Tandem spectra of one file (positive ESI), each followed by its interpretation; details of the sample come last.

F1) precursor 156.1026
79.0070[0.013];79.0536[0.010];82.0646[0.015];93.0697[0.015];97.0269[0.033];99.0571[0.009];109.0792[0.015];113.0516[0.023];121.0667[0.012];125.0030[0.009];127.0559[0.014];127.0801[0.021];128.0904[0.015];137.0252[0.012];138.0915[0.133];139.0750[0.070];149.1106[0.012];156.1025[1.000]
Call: Peaks explained: 139.0750 C8H11O2+, 138.0915 C8H12NO+, 97.0269 C5H5O2+. The ion is C8H14NO2+. (p = 0.96). tR 1.1 min.

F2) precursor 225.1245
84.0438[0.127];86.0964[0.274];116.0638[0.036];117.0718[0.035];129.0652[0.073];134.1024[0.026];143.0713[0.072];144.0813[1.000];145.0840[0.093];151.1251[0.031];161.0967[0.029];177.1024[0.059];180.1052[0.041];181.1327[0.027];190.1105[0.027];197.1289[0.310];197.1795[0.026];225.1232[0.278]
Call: Main product ions: 197.1289 C10H17N2O2+, 144.0813 C10H10N+, 143.0713 C7H11O3+, 129.0652 C5H9N2O2+, 86.0964 C5H12N+, 84.0438 C4H6NO+. The ion is C11H17N2O3+. (p = 0.98). tR 1.1 min.
Candidates for C11H18N2O4 [M+H-H2O]+, with the chance of each: Pyroglutamylleucine, CC(C)CC(NC(=O)C1CCC(=O)N1)C(=O)O (0.17) | CC(C)CC1NC(=O)C(CCC(=O)O)NC1=O (0.06) | 3-(5-butan-2-yl-3,6-dioxopiperazin-2-yl)propanoic acid, CCC(C)C1NC(=O)C(CCC(=O)O)NC1=O (0.04) | none of these (0.73)

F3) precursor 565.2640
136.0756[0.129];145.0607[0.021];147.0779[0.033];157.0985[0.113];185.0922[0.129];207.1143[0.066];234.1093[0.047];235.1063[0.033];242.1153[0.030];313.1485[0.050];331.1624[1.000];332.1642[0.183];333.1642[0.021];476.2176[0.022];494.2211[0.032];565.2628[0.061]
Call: Fragment formulas: 185.0922 C8H13N2O3+, 136.0756 C8H10NO+. Likely formula C25H36N6O9 ([M+H]+, ion C25H37N6O9+). (p = 0.99). tR 1.0 min.
Candidates for C25H36N6O9 [M+H]+, with the chance of each: CC(N)C(=O)NC(Cc1ccc(O)cc1)C(=O)N1CCCC1C(=O)NC(CO)C(=O)NCC(=O)NC(C)C(=O)O (in silico) (0.10) | CC(NC(=O)CNC(=O)C(CO)NC(=O)C1CCCN1C(=O)C(C)NC(=O)C(N)Cc1ccc(O)cc1)C(=O)O (in silico) (0.03) | none of these (0.87)

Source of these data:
Study organism: Escherichia coli
MS platform: maXis 4G
Study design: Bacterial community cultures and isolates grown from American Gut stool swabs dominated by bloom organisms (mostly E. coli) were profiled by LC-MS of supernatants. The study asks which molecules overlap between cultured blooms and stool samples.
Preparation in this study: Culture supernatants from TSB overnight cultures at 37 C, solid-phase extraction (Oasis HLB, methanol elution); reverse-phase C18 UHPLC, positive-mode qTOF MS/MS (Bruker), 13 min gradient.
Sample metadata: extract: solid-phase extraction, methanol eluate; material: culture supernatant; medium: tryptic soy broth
Title: AMG Bloom Attack
Tags: bacteria, cultures, bloom
